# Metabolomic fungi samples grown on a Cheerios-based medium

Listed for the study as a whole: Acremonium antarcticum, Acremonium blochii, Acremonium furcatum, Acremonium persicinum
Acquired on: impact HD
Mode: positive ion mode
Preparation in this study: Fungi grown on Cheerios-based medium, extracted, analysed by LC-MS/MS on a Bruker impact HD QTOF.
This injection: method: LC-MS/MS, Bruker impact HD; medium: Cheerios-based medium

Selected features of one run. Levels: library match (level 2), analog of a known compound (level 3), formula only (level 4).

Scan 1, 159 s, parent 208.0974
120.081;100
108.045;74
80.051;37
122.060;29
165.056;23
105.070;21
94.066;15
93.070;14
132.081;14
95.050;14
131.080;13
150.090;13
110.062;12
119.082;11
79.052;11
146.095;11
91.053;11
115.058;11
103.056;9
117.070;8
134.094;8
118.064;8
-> Composition C11H14NO3+; not identified further.
Fragment ions: 80.051 C5H6N+ (C6H8O3 lost) | 91.053 C7H7+ (C4H7NO3 lost) | 93.070 C7H9+ (C4H5NO3 lost) | 94.066 C6H8N+ (C5H6O3 lost) | 95.050 C6H7O+ (C5H7NO2 lost) | 103.056 C8H7+ (C3H7NO3 lost) | 105.070 C8H9+ (C3H5NO3 lost) | 108.045 C6H6NO+ (C5H8O2 lost) | 117.070 C9H9+ (C2H5NO3 lost) | 118.064 C8H8N+ (C3H6O3 lost) | 120.081 C8H10N+ (C3H4O3 lost) | 122.060 C7H8NO+ (C4H6O2 lost) | 132.081 C9H10N+ (C2H4O3 lost) | 165.056 C9H9O3+ (C2H5N lost)

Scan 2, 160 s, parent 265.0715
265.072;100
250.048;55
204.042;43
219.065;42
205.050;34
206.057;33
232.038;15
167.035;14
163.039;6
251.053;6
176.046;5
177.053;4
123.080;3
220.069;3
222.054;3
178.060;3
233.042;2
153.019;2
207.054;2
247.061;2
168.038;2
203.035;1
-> Likely formula C13H12O6 ([M+H]+, ion C13H13O6+). Class: Benzopyrans.
Fragment ions: 153.019 C7H5O4+ (C6H8O2 lost) | 163.039 C9H7O3+ (C4H6O3 lost) | 167.035 C8H7O4+ (C5H6O2 lost) | 205.050 C11H9O4+ (C2H4O2 lost) | 219.065 C12H11O4+ (CH2O2 lost) | 265.072 precursor

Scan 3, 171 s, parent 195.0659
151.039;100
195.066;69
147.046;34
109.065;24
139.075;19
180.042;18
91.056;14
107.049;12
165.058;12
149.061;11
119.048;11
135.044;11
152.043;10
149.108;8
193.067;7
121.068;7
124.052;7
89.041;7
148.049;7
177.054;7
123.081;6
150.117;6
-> Likely formula C10H10O4 ([M+H]+, ion C10H11O4+).
Fragment ions: 91.056 C7H7+ (C3H4O4 lost) | 107.049 C7H7O+ (C3H4O3 lost) | 109.065 C7H9O+ (C3H2O3 lost) | 119.048 C8H7O+ (C2H4O3 lost) | 135.044 C8H7O2+ (C2H4O2 lost) | 139.075 C8H11O2+ (C2O2 lost) | 147.046 C9H7O2+ (CH4O2 lost) | 149.061 C9H9O2+ (CH2O2 lost) | 151.039 C8H7O3+ (C2H4O lost) | 177.054 C10H9O3+ (H2O lost) | 195.066 precursor

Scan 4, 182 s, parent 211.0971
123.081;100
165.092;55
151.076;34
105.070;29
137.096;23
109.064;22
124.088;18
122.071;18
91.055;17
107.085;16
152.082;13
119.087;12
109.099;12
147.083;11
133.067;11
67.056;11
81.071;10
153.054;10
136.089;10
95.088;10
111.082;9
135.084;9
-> Likely formula C11H14O4 ([M+H]+, ion C11H15O4+).
Candidates for C11H14O4 [M+H]+, with the chance of each: C=C1C(C)C(C)(O)OC12OC(=O)C=C2C (in silico): 0.08 | CC1(C)C(O)=CC(=O)C2(C)OC(=O)CC12: 0.06 | CC1(CC(=O)O)OC(=O)C2=C1CCCC2: 0.04 | COC1=C(C)C(=O)OC1(C)C=C(C)C=O: 0.03 | not listed: 0.79
Fragment ions: 67.056 C5H7+ (C6H8O4 lost) | 81.071 C6H9+ (C5H6O4 lost) | 91.055 C7H7+ (C4H8O4 lost) | 105.070 C8H9+ (C3H6O4 lost) | 107.085 C8H11+ (C3H4O4 lost) | 109.064 C7H9O+ (C4H6O3 lost) | 111.082 C7H11O+ (C4H4O3 lost) | 119.087 C9H11+ (C2H4O4 lost) | 137.096 C9H13O+ (C2H2O3 lost) | 151.076 C9H11O2+ (C2H4O2 lost) | 153.054 C8H9O3+ (C3H6O lost) | 165.092 C10H13O2+ (CH2O2 lost)

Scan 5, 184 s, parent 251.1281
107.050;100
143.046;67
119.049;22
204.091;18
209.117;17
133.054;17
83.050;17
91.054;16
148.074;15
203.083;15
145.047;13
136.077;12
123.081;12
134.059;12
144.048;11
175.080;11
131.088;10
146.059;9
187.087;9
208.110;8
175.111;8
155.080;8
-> Composition C14H19O4+; not identified further.
Fragment ions: 83.050 C5H7O+ (C9H12O3 lost) | 91.054 C7H7+ (C7H12O4 lost) | 107.050 C7H7O+ (C7H12O3 lost) | 119.049 C8H7O+ (C6H12O3 lost) | 175.111 C12H15O+ (C2H4O3 lost) | 209.117 C12H17O3+ (C2H2O lost)

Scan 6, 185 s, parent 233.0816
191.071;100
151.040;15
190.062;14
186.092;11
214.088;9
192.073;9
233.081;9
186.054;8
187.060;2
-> Likely formula C13H12O4 ([M+H]+, ion C13H13O4+). Class: Benzopyrans.
Candidates for C13H12O4 [M+H]+, with the chance of each: Aloesone, CC(=O)Cc1cc(=O)c2c(C)cc(O)cc2o1: 0.22 | 2-acetonyl-5-hydroxy-7-methyl chromone, CC(=O)Cc1cc(=O)c2c(O)cc(C)cc2o1: 0.06 | not listed: 0.72
Fragment ions: 151.040 C8H7O3+ (C5H6O lost) | 191.071 C11H11O3+ (C2H2O lost) | 233.081 precursor

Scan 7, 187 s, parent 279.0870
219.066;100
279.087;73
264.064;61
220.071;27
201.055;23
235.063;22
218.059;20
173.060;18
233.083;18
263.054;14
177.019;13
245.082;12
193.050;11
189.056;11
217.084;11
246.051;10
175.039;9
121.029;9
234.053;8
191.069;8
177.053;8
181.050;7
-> [M+H]+ of C14H14O6. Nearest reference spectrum 3-(5,7-dimethoxy-4-oxochromen-2-yl)propanoic acid, COc1cc(OC)c2c(=O)cc(CCC(=O)O)oc2c1; the fit is partial, so an isomer is as likely. Class: Organoheterocyclic compounds / Benzopyrans.
Fragment ions: 175.039 C10H7O3+ (C4H8O3 lost) | 181.050 C9H9O4+ (C5H6O2 lost) | 189.056 C11H9O3+ (C3H6O3 lost) | 191.069 C11H11O3+ (C3H4O3 lost) | 193.050 C10H9O4+ (C4H6O2 lost) | 201.055 C12H9O3+ (C2H6O3 lost) | 219.066 C12H11O4+ (C2H4O2 lost) | 233.083 C13H13O4+ (CH2O2 lost) | 263.054 C13H11O6+ (CH4 lost) | 279.087 precursor

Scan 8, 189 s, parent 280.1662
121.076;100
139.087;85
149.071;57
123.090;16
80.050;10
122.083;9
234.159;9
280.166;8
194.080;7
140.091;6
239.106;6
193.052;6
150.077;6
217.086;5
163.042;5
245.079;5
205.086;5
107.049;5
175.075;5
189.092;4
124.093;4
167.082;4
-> Likely formula C14H21N3O3 ([M+H]+, ion C14H22N3O3+). Class: Carboxylic acids and derivatives.
Candidates for C14H21N3O3 [M+H]+, with the chance of each: Cc1nc(C)c(C(=O)NC(CC(C)C)C(=O)O)nc1C: 0.06 | CCC(C)C(NC(=O)c1nc(C)c(C)nc1C)C(=O)O: 0.04 | not listed: 0.90
Fragment ions: 80.050 C5H6N+ | 107.049 C7H7O+ (C7H15N3O2 lost) | 121.076 C7H9N2+ (C7H13NO3 lost) | 122.083 C4H12NO3+ (C10H10N2 lost) | 139.087 C7H11N2O+ (C7H11NO2 lost) | 149.071 C8H9N2O+ (C6H13NO2 lost) | 175.075 C11H11O2+ (C3H11N3O lost) | 189.092 C12H13O2+ (C2H9N3O lost) | 205.086 C12H13O3+ (C2H9N3 lost) | 234.159 C13H20N3O+ (CH2O2 lost) | 280.166 precursor

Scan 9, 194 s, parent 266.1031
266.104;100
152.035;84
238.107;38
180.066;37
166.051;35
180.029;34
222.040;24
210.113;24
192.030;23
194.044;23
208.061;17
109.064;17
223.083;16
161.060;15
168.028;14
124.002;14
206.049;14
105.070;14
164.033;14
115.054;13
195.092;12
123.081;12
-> Tentative composition C13H16NO5+.
Fragment ions: 105.070 C8H9+ (C5H7NO5 lost) | 109.064 C7H9O+ (C6H7NO4 lost) | 115.054 C9H7+ (C4H9NO5 lost) | 152.035 C7H6NO3+ (C6H10O2 lost) | 161.060 C10H9O2+ (C3H7NO3 lost) | 166.051 C8H8NO3+ (C5H8O2 lost) | 180.029 C8H6NO4+ (C5H10O lost) | 180.066 C9H10NO3+ (C4H6O2 lost) | 192.030 C9H6NO4+ (C4H10O lost) | 194.044 C9H8NO4+ (C4H8O lost) | 208.061 C10H10NO4+ (C3H6O lost) | 210.113 C11H16NO3+ (C2O2 lost) | 222.040 C10H8NO5+ (C3H8 lost) | 238.107 C12H16NO4+ (CO lost) | 266.104 precursor

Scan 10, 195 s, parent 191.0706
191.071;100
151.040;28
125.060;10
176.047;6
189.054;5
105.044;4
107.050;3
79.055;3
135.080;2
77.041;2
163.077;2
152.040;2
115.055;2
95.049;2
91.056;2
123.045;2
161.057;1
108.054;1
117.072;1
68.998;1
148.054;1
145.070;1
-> Likely formula C11H10O3 ([M+H]+, ion C11H11O3+).
Candidates for C11H10O3 [M+H]+, with the chance of each: Altechromone A, Cc1cc(=O)c2c(C)cc(O)cc2o1: 0.32 | 7-Hydroxy-3,5-dimethyl-1H-isochromen-1-one, Cc1cc2c(C)cc(O)cc2c(=O)o1: 0.07 | 6-hydroxy-2,7-dimethylchromen-4-one, Cc1cc(=O)c2cc(O)c(C)cc2o1: 0.07 | 7-hydroxy-2,8-dimethylchromen-4-one, Cc1cc(=O)c2ccc(O)c(C)c2o1: 0.07 | not listed: 0.47
Fragment ions: 79.055 C6H7+ (C5H4O3 lost) | 91.056 C7H7+ (C4H4O3 lost) | 95.049 C6H7O+ (C5H4O2 lost) | 107.050 C7H7O+ (C4H4O2 lost) | 115.055 C9H7+ (C2H4O3 lost) | 117.072 C9H9+ (C2H2O3 lost) | 125.060 C7H9O2+ (C4H2O lost) | 135.080 C9H11O+ (C2O2 lost) | 151.040 C8H7O3+ (C3H4 lost) | 163.077 C10H11O2+ (CO lost) | 191.071 precursor

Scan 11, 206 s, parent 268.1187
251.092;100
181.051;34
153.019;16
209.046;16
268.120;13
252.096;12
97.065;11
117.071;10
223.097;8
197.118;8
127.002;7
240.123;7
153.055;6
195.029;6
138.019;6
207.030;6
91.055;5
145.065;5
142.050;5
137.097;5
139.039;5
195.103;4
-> Tentative composition C13H18NO5+.
Fragment ions: 91.055 C7H7+ (C6H11NO5 lost) | 97.065 C6H9O+ (C7H9NO4 lost) | 117.071 C9H9+ (C4H9NO5 lost) | 127.002 C5H3O4+ (C8H15NO lost) | 137.097 C9H13O+ (C4H5NO4 lost) | 138.019 C6H4NO3+ (C7H14O2 lost) | 139.039 C7H7O3+ (C6H11NO2 lost) | 142.050 C6H8NO3+ (C7H10O2 lost) | 145.065 C10H9O+ (C3H9NO4 lost) | 153.019 C7H5O4+ (C6H13NO lost) | 153.055 C8H9O3+ (C5H9NO2 lost) | 181.051 C9H9O4+ (C4H9NO lost) | 195.029 C9H7O5+ (C4H11N lost) | 195.103 C11H15O3+ (C2H3NO2 lost) | 197.118 C11H17O3+ (C2HNO2 lost) | 209.046 C10H9O5+ (C3H9N lost) | 223.097 C12H15O4+ (CH3NO lost) | 240.123 C12H18NO4+ (CO lost) | 251.092 C13H15O5+ (NH3 lost) | 268.120 precursor

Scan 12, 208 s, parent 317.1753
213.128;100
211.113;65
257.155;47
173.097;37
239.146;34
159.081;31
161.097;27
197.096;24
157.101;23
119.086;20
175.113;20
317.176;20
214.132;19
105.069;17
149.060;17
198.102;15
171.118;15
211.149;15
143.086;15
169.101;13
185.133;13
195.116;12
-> Composition C19H25O4+; not identified further.
Fragment ions: 105.069 C8H9+ | 119.086 C9H11+ (C10H14O4 lost) | 143.086 C11H11+ (C8H14O4 lost) | 149.060 C9H9O2+ (C10H16O2 lost) | 157.101 C12H13+ (C7H12O4 lost) | 159.081 C11H11O+ (C8H14O3 lost) | 161.097 C11H13O+ (C8H12O3 lost) | 169.101 C13H13+ (C6H12O4 lost) | 171.118 C13H15+ (C6H10O4 lost) | 173.097 C12H13O+ (C7H12O3 lost) | 175.113 C12H15O+ (C7H10O3 lost) | 185.133 C14H17+ (C5H8O4 lost) | 195.116 C15H15+ (C4H10O4 lost) | 197.096 C14H13O+ (C5H12O3 lost) | 211.113 C15H15O+ (C4H10O3 lost) | 211.149 C16H19+ (C3H6O4 lost) | 213.128 C15H17O+ (C4H8O3 lost) | 257.155 C17H21O2+ (C2H4O2 lost) | 317.176 precursor
